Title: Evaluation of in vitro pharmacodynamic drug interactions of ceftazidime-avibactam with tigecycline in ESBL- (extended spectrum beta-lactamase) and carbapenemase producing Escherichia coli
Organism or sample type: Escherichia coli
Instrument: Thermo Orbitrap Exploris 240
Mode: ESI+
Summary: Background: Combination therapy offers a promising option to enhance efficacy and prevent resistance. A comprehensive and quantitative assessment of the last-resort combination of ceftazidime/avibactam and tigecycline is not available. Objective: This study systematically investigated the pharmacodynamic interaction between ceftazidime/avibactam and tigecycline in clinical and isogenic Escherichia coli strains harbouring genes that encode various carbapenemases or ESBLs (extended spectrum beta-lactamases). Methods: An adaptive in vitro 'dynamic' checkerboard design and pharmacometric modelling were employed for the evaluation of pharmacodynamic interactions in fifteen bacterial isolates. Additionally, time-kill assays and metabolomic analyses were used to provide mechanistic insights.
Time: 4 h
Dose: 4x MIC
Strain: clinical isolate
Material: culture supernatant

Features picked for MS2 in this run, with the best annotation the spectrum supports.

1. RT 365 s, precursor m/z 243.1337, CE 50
- {98.096, 100} = C6H12N+
- {84.081, 98} = C5H10N+
- {153.102, 97} = C8H13N2O+ (C3H6O3 lost)
- {86.096, 93} = C5H12N+
- {243.134, 82} = precursor
- {137.071, 70} = C7H9N2O+
- {152.094, 69} = C8H12N2O+•
- {70.065, 53} = C4H8N+
- {84.045, 47} = C4H6NO+
- {98.060, 44} = C5H8NO+
Ion formula C11H19N2O4+; adduct and structure open.

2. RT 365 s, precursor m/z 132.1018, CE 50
- {86.096, 100} = C5H12N+ (CH2O2 lost)
- {87.026, 19}
- {61.011, 17}
- {44.049, 13} = C2H6N+ (C4H8O2 lost)
- {69.070, 7} = C5H9+ (CH5NO2 lost)
- {44.979, 5}
- {57.033, 4}
- {85.028, 3}
- {41.039, 3} = C3H5+ (C3H9NO2 lost)
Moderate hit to Leucine, CC(C)CC(N)C(=O)O; C6H13NO2 as [M+H]+. The formula is firmer than the structure. Ambiguous: Norleucine (CCCCC(N)C(=O)O) fits too.

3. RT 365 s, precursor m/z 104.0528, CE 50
- {61.011, 100} = C2H5S+ (C2H5N lost)
- {56.049, 53} = C3H6N+ (CH4S lost)
Ion formula C4H10NS+; adduct and structure open. Possibly formed in the source.

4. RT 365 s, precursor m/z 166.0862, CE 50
- {120.081, 100} = C8H10N+ (CH2O2 lost)
- {103.054, 15} = C8H7+ (CH5NO2 lost)
- {93.070, 3} = C7H9+ (C2H3NO2 lost)
- {107.049, 2} = C7H7O+ (C2H5NO lost)
[M+H]+, C9H11NO2, NC(Cc1ccccc1)C(=O)O, Phenylalanine [level 2]

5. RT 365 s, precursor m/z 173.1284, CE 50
- {56.049, 100} = C3H6N+
- {128.107, 95} = C7H14NO+ (CH3NO lost)
- {72.081, 73} = C4H10N+
- {110.096, 64} = C7H12N+ (CH5NO2 lost)
- {101.071, 53} = C4H9N2O+ (C4H8O lost)
- {55.054, 48} = C4H7+
- {84.044, 46} = C4H6NO+ (C4H11NO lost)
- {58.065, 44} = C3H8N+
- {74.060, 36} = C3H8NO+ (C5H9NO lost)
- {108.081, 26} = C7H10N+ (CH7NO2 lost)
Ion formula C8H17N2O2+; adduct and structure open.

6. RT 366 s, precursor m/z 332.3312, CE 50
- {91.054, 100} = C7H7+
- {58.065, 38} = C3H8N+
- {332.331, 33} = precursor
- {86.096, 25} = C5H12N+
- {240.268, 23} = C16H34N+ (C7H8 lost)
- {72.081, 19} = C4H10N+
- {173.129, 5}
- {70.065, 4}
- {74.060, 3}
- {185.165, 3}
[M]+ of C23H42N: Benzyl-dimethyl-tetradecylammonium, CCCCCCCCCCCCCC[N+](C)(C)Cc1ccccc1, or an isomer much like it. Likely class: Benzene and substituted derivatives.
Ranked candidates for C23H42N [M]+: 0.92 Benzyl-dimethyl-tetradecylammonium, CCCCCCCCCCCCCC[N+](C)(C)Cc1ccccc1; 0.08 not listed

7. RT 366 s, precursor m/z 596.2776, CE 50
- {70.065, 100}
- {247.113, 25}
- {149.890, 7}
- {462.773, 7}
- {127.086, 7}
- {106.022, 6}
Unassigned.

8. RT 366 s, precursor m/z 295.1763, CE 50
- {110.071, 100} = C5H8N3+
- {95.060, 92} = C5H7N2+
- {138.102, 81} = C7H12N3+
- {112.112, 79} = C7H14N+
- {86.096, 62} = C5H12N+
- {69.070, 31} = C5H9+
- {56.049, 30} = C3H6N+
- {136.087, 24} = C7H10N3+
- {156.077, 22} = C6H10N3O2+
- {182.093, 17} = C8H12N3O2+
Ion C14H23N4O3+, likely [M+H]+ of C14H22N4O3; structure open. Likely class: Carboxylic acids and derivatives.

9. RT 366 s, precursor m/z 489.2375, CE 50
- {70.065, 100} = C4H8N+
- {86.096, 25} = C5H12N+
- {104.053, 23} = C4H10NS+
- {183.149, 17} = C10H19N2O+
- {56.049, 14} = C3H6N+
- {61.011, 7} = C2H5S+
- {211.144, 6} = C11H19N2O2+
- {358.196, 5} = C16H28N3O6+
- {342.184, 4} = C16H28N3O3S+
- {201.105, 4} = C9H17N2OS+
Ion C21H37N4O7S+, likely [M+H]+ of C21H36N4O7S; structure open. Likely class: Polypeptides.
Ranked candidates for C21H36N4O7S [M+H]+: 0.15 CCC(C)C(NC(=O)C1CCCN1C(=O)C(N)CCSC)C(=O)NC(CCC(=O)O)C(=O)O (in silico); 0.85 not listed

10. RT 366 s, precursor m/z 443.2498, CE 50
- {70.065, 100} = C4H8N+
- {231.097, 32} = C9H15N2O5+
- {86.096, 28} = C5H12N+
- {72.081, 10} = C4H10N+
- {185.165, 5} = C10H21N2O+
- {184.113, 2}
- {51.897, 2}
Ion C20H35N4O7+, likely [M+H]+ of C20H34N4O7; structure open.
Ranked candidates for C20H34N4O7 [M+H]+: 0.08 CCC(C)C(N)C(=O)NC(C(=O)N1CCCC1C(=O)NC(CC(=O)O)C(=O)O)C(C)C (in silico); 0.03 CCC(C)C(NC(=O)C(N)C(C)C)C(=O)N1CCCC1C(=O)NC(CC(=O)O)C(=O)O (in silico); 0.89 not listed

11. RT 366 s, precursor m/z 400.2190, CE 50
- {70.065, 100} = C4H8N+
- {136.076, 30} = C8H10NO+
- {127.087, 17} = C6H11N2O+
- {72.081, 15} = C4H10N+
- {155.081, 12} = C7H11N2O2+
- {244.130, 11} = C10H18N3O4+
- {169.098, 9} = C8H13N2O2+
- {141.102, 9} = C7H13N2O+
- {207.113, 4} = C11H15N2O2+
- {120.081, 4} = C8H10N+
Ion C17H30N5O6+, likely [M+H]+ of C17H29N5O6; structure open.
Ranked candidates for C17H29N5O6 [M+H]+: 0.20 CC(NC(=O)C1CCCN1C(=O)CNC(=O)C(N)C(C)C)C(=O)NCC(=O)O (in silico); 0.80 not listed

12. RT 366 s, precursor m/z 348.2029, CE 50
- {96.081, 100} = C6H10N+
- {70.065, 63} = C4H8N+
- {289.155, 32} = C16H21N2O3+ (CH5N3 lost)
- {98.096, 29} = C6H12N+
- {146.096, 26} = C10H12N+
- {348.203, 23} = precursor
- {141.102, 19} = C7H13N2O+
- {120.081, 11} = C8H10N+
- {192.102, 10} = C11H14NO2+
- {331.176, 9} = C17H23N4O3+ (NH3 lost)
Ion formula C17H26N5O3+; adduct and structure open.

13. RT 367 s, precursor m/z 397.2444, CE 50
- {70.065, 100} = C4H8N+
- {213.124, 27} = C10H17N2O3+
- {116.070, 10} = C5H10NO2+
- {152.071, 10} = C8H10NO2+
- {86.096, 10} = C5H12N+
- {84.081, 9} = C5H10N+
- {146.982, 8}
- {90.986, 7}
- {380.788, 7}
- {52.971, 6}
Ion C19H33N4O5+, likely [M+H]+ of C19H32N4O5; structure open. Likely class: Polypeptides.
Ranked candidates for C19H32N4O5 [M+H]+: 0.05 CC(C)CC(N)C(=O)NC(C)C(=O)N1CCCC1C(=O)N1CCCC1C(=O)O (in silico); 0.04 CC(C)CC(NC(=O)C(C)N)C(=O)N1CCCC1C(=O)N1CCCC1C(=O)O (in silico); 0.04 CCC(C)C(NC(=O)C(C)N)C(=O)N1CCCC1C(=O)N1CCCC1C(=O)O (in silico); 0.03 CCC(C)C(N)C(=O)NC(C)C(=O)N1CCCC1C(=O)N1CCCC1C(=O)O (in silico); 0.84 not listed

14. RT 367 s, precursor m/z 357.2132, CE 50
- {70.065, 100} = C4H8N+
- {127.087, 23} = C6H11N2O+
- {187.108, 23} = C8H15N2O3+
- {86.096, 17} = C5H12N+
- {84.081, 13} = C5H10N+
- {155.082, 12} = C7H11N2O2+
- {72.081, 10} = C4H10N+
- {163.984, 10}
- {84.044, 9} = C4H6NO+
- {244.129, 9} = C10H18N3O4+
Ion C16H29N4O5+, likely [M+H]+ of C16H28N4O5; structure open.
Ranked candidates for C16H28N4O5 [M+H]+: 0.20 CCC(C)C(N)C(=O)NCC(=O)N1CCCC1C(=O)NC(C)C(=O)O (in silico); 0.80 not listed

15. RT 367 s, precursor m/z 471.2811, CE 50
- {70.065, 100} = C4H8N+
- {86.096, 34} = C5H12N+
- {183.149, 28} = C10H19N2O+
- {211.144, 17} = C11H19N2O2+
- {358.197, 9} = C16H28N3O6+
- {84.081, 7}
- {69.070, 5} = C5H9+
- {261.144, 4} = C11H21N2O5+
- {98.060, 4} = C5H8NO+
- {129.102, 4}
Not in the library, but it fragments like diprotin A (CCC(C)C(N)C(=O)N1CCCC1C(=O)NC(C(=O)O)C(C)CC) offset by +129.0426 = +C5H7NO3. Formula C22H38N4O7, [M+H]+. The link is tentative.

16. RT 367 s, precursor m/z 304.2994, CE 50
- {91.054, 100} = C7H7+
- {58.065, 45} = C3H8N+
- {304.300, 33} = precursor
- {212.238, 21} = C14H30N+ (C7H8 lost)
- {70.065, 9} = C4H8N+
- {86.097, 7} = C5H12N+
- {84.081, 7} = C5H10N+
- {187.144, 5}
- {101.071, 4}
- {125.163, 4}
Ion formula C21H38N+; adduct and structure open.

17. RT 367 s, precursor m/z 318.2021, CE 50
- {173.128, 100} = C8H17N2O2+
- {70.065, 98} = C4H8N+
- {72.081, 82} = C4H10N+
- {74.060, 42} = C3H8NO+
- {86.097, 27} = C5H12N+
- {128.107, 27} = C7H14NO+
- {56.049, 17} = C3H6N+
- {101.071, 16} = C4H9N2O+
- {171.865, 16}
Ion C14H28N3O5+, likely [M+H]+ of C14H27N3O5; structure open.
Ranked candidates for C14H27N3O5 [M+H]+: 0.12 Leu-Ser-Val, CC(C)CC(N)C(=O)NC(CO)C(=O)NC(C(=O)O)C(C)C; 0.04 Ser-Leu-Val, CC(C)CC(NC(=O)C(N)CO)C(=O)NC(C(=O)O)C(C)C; 0.84 not listed

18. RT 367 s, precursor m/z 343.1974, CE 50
- {70.065, 100} = C4H8N+
- {155.082, 20} = C7H11N2O2+
- {130.065, 16} = C9H8N+
- {284.139, 14}
- {127.087, 13} = C6H11N2O+
- {187.108, 13} = C8H15N2O3+
- {343.193, 12}
- {72.081, 11} = C4H10N+
- {86.097, 7} = C5H12N+
- {244.130, 4}
Ion C15H27N4O5+, likely [M+H]+ of C15H26N4O5; structure open.
Ranked candidates for C15H26N4O5 [M+H]+: 0.23 CC(NC(=O)C1CCCN1C(=O)CNC(=O)C(N)C(C)C)C(=O)O (in silico); 0.77 not listed

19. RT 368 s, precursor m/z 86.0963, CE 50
- {44.049, 100} = C2H6N+ (C3H6 lost)
- {86.096, 94} = precursor
- {69.070, 38} = C5H9+ (NH3 lost)
- {41.038, 28} = C3H5+ (C2H7N lost)
- {43.054, 23} = C3H7+ (C2H5N lost)
- {57.057, 8}
- {42.034, 4} = C2H4N+ (C3H8 lost)
- {58.065, 3}
Ion formula C5H12N+; adduct and structure open. Possibly formed in the source.

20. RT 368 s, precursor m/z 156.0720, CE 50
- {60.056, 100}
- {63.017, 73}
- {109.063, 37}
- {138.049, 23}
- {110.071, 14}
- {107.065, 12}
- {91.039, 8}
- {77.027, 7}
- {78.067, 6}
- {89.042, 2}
Unassigned.

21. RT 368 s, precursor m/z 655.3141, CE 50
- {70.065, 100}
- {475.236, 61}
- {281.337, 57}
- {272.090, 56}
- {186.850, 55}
Not annotated.

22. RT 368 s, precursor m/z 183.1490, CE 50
- {70.065, 100} = C4H8N+
- {86.096, 8} = C5H12N+ (C5H7NO lost)
Ion formula C10H19N2O+; adduct and structure open. Possibly formed in the source.

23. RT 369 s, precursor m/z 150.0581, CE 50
- {56.049, 100} = C3H6N+ (C2H6O2S lost)
- {61.011, 69} = C2H5S+ (C3H7NO2 lost)
- {104.053, 42} = C4H10NS+ (CH2O2 lost)
- {133.032, 25} = C5H9O2S+ (NH3 lost)
- {102.055, 13} = C4H8NO2+ (CH4S lost)
- {87.026, 10} = C4H7S+ (CH5NO2 lost)
- {74.024, 6} = C2H4NO2+ (C3H8S lost)
- {74.060, 5} = C3H8NO+ (C2H4OS lost)
- {150.058, 4} = precursor
- {84.044, 3} = C4H6NO+ (CH6OS lost)
[M+H]+, C5H11NO2S, CSCCC(N)C(=O)O, Methionine [level 2] Isomers are not excluded.

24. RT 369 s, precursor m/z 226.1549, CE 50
- {209.128, 100} = C11H17N2O2+ (NH3 lost)
- {125.071, 92} = C6H9N2O+
- {70.065, 49} = C4H8N+
- {84.081, 21} = C5H10N+
- {226.155, 20} = precursor
- {154.074, 16} = C7H10N2O2+•
- {181.134, 12} = C10H17N2O+ (CH3NO lost)
- {110.071, 9} = C5H8N3+
- {112.076, 6} = C6H10NO+
- {153.066, 4} = C7H9N2O2+ (C4H11N lost)
Ion C11H20N3O2+, likely [M+H]+ of C11H19N3O2; structure open.
Ranked candidates for C11H19N3O2 [M+H]+: 0.30 NCCCCC1NC(=O)C2CCCN2C1=O; 0.70 not listed

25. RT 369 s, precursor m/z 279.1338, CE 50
- {136.076, 100} = C8H10NO+ tyrosine immonium
- {70.065, 83} = C4H8N+ pyrrolinium (proline/pyrrolidine immonium)
- {116.071, 73} = C5H10NO2+ (piece *N1CCCC1C(=O)O)
- {91.054, 41} = C7H7+ benzyl/tropylium
- {119.049, 26} = C8H7O+
- {120.080, 7} = C8H10N+ phenylalanine immonium
- {86.096, 5} = C5H12N+
- {114.055, 4} = C5H8NO2+ (piece *N1CCCC1C(=O)O)
- {147.044, 3} = C9H7O2+
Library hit: tyrosyl-proline; C14H18N2O4; [M+H]+; NC(Cc1ccc(O)cc1)C(=O)N1CCCC1C(=O)O. A positional isomer or stereoisomer could give the same spectrum.

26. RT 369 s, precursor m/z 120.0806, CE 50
- {120.081, 100} = precursor
- {103.054, 52} = C8H7+ (NH3 lost)
- {93.070, 10} = C7H9+ (HCN lost)
- {91.054, 6} = C7H7+ (CH3N lost)
- {56.049, 4} = C3H6N+ (C5H4 lost)
- {77.039, 3} = C6H5+ (C2H5N lost)
- {74.060, 3}
- {42.034, 2}
- {105.045, 1}
- {118.065, 1}
Ion formula C8H10N+; adduct and structure open. Possibly formed in the source.

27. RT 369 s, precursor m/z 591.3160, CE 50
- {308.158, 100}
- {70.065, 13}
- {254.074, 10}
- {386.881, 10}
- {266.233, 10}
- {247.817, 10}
Unknown.

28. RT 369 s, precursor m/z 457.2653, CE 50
- {70.065, 100} = C4H8N+
- {72.081, 61} = C4H10N+
- {86.096, 39} = C5H12N+
- {84.044, 16} = C4H6NO+
- {181.098, 10} = C9H13N2O2+
- {209.093, 9} = C10H13N2O3+
- {215.138, 6} = C10H19N2O3+
- {55.054, 5} = C4H7+
- {199.108, 5} = C9H15N2O3+
- {116.071, 5} = C5H10NO2+
Ion formula C21H37N4O7+; adduct and structure open.

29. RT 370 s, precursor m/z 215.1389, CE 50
- {70.065, 100} = C4H8N+
- {72.081, 26} = C4H10N+
- {116.071, 23} = C5H10NO2+ (C5H9NO lost)
- {215.139, 4} = precursor
- {55.054, 4}
Ion C10H19N2O3+, likely [M+H]+ of C10H18N2O3; structure open.

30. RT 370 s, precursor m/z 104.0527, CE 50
- {61.011, 100} = C2H5S+ (C2H5N lost)
- {56.049, 53} = C3H6N+ (CH4S lost)
Ion formula C4H10NS+; adduct and structure open. Possibly formed in the source.

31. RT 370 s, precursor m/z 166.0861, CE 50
- {120.081, 100} = C8H10N+ (CH2O2 lost)
- {103.054, 14} = C8H7+ (CH5NO2 lost)
- {107.049, 3} = C7H7O+ (C2H5NO lost)
- {93.070, 3} = C7H9+ (C2H3NO2 lost)
- {131.049, 2} = C9H7O+ (H2O + NH3 lost)
[M+H]+, C9H11NO2, c1ccccc1CC(N)C(=O)O, Phenylalanine [level 2]

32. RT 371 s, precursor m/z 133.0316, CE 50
- {87.026, 100} = C4H7S+ (CH2O2 lost)
- {61.011, 91} = C2H5S+ (C3H4O2 lost)
- {133.032, 40} = precursor
- {44.979, 30} = CHS+ (C4H8O2 lost)
- {85.028, 12} = C4H5O2+ (CH4S lost)
- {58.995, 11} = C2H3S+ (C3H6O2 lost)
- {57.033, 8} = C3H5O+ (C2H4OS lost)
- {85.011, 7} = C4H5S+ (CH4O2 lost)
- {53.039, 7} = C4H5+ (CH4O2S lost)
- {105.000, 6} = C3H5O2S+ (C2H4 lost)
Ion formula C5H9O2S+; adduct and structure open.

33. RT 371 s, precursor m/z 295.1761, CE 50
- {110.071, 100} = C5H8N3+
- {95.060, 99} = C5H7N2+
- {112.112, 94} = C7H14N+
- {138.102, 86} = C7H12N3+
- {69.070, 46} = C5H9+
- {136.087, 27} = C7H10N3+
- {156.077, 26} = C6H10N3O2+
- {182.092, 24} = C8H12N3O2+
- {56.049, 23} = C3H6N+
- {249.171, 18} = C13H21N4O+ (CH2O2 lost)
Ion C14H23N4O3+, likely [M+H]+ of C14H22N4O3; structure open. Likely class: Carboxylic acids and derivatives.

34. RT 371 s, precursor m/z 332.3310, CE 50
- {91.054, 100} = C7H7+
- {58.065, 40} = C3H8N+
- {332.331, 35} = precursor
- {240.269, 25} = C16H34N+ (C7H8 lost)
- {86.097, 6} = C5H12N+
- {72.081, 2}
Ion formula C23H42N+; adduct and structure open. Likely class: Benzene and substituted derivatives.

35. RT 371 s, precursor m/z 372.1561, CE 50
- {241.116, 100} = C9H18N2NaO4+
- {328.132, 76}
- {197.090, 60} = C7H14N2NaO3+
- {372.156, 52} = precursor
- {70.065, 45} = C4H8N+
- {84.081, 31} = C5H10N+
- {172.041, 26}
- {71.919, 25}
- {60.928, 23}
- {367.874, 23}
Ion C14H27N3NaO5S+, likely [M+Na]+ of C14H27N3O5S; structure open.
Ranked candidates for C14H27N3O5S [M+Na]+: 0.08 Thr-Val-Met, CSCCC(NC(=O)C(NC(=O)C(N)C(C)O)C(C)C)C(=O)O; 0.04 Val-Thr-Met, CSCCC(NC(=O)C(NC(=O)C(N)C(C)C)C(C)O)C(=O)O; 0.88 not listed

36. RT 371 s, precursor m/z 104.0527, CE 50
- {61.011, 100} = C2H5S+ (C2H5N lost)
- {62.014, 73}
- {57.053, 54}
- {56.049, 34} = C3H6N+ (CH4S lost)
- {62.010, 24}
- {58.995, 19} = C2H3S+ (C2H7N lost)
- {57.034, 7}
- {77.006, 7}
- {75.026, 6} = C3H7S+ (CH3N lost)
- {46.995, 4} = CH3S+ (C3H7N lost)
Ion C4H10NS+, likely [M+H]+ of C4H9NS; structure open.
Ranked candidates for C4H9NS [M+H]+: 0.12 CSCCC=N (in silico); 0.06 3-methylsulfanylazetidine, CSC1CNC1; 0.04 2-methyl-1,3-thiazolidine, CC1NCCS1; 0.78 not listed

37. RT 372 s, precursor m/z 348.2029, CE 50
- {96.081, 100} = C6H10N+
- {70.065, 79} = C4H8N+
- {146.096, 48} = C10H12N+
- {289.154, 34} = C16H21N2O3+ (CH5N3 lost)
- {98.096, 32} = C6H12N+
- {348.203, 26} = precursor
- {120.081, 20} = C8H10N+
- {141.102, 18} = C7H13N2O+
- {192.102, 11} = C11H14NO2+
- {331.176, 10} = C17H23N4O3+ (NH3 lost)
Ion formula C17H26N5O3+; adduct and structure open.

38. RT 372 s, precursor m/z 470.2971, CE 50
- {84.081, 100} = C5H10N+
- {129.102, 72} = C6H13N2O+
- {72.081, 22} = C4H10N+
- {70.065, 19} = C4H8N+
- {86.096, 12} = C5H12N+
- {84.044, 11} = C4H6NO+
- {183.113, 7} = C9H15N2O2+
- {183.149, 6} = C10H19N2O+
- {260.197, 5} = C12H26N3O3+
- {357.214, 5} = C16H29N4O5+
Ion C22H40N5O6+, likely [M+H]+ of C22H39N5O6; structure open.
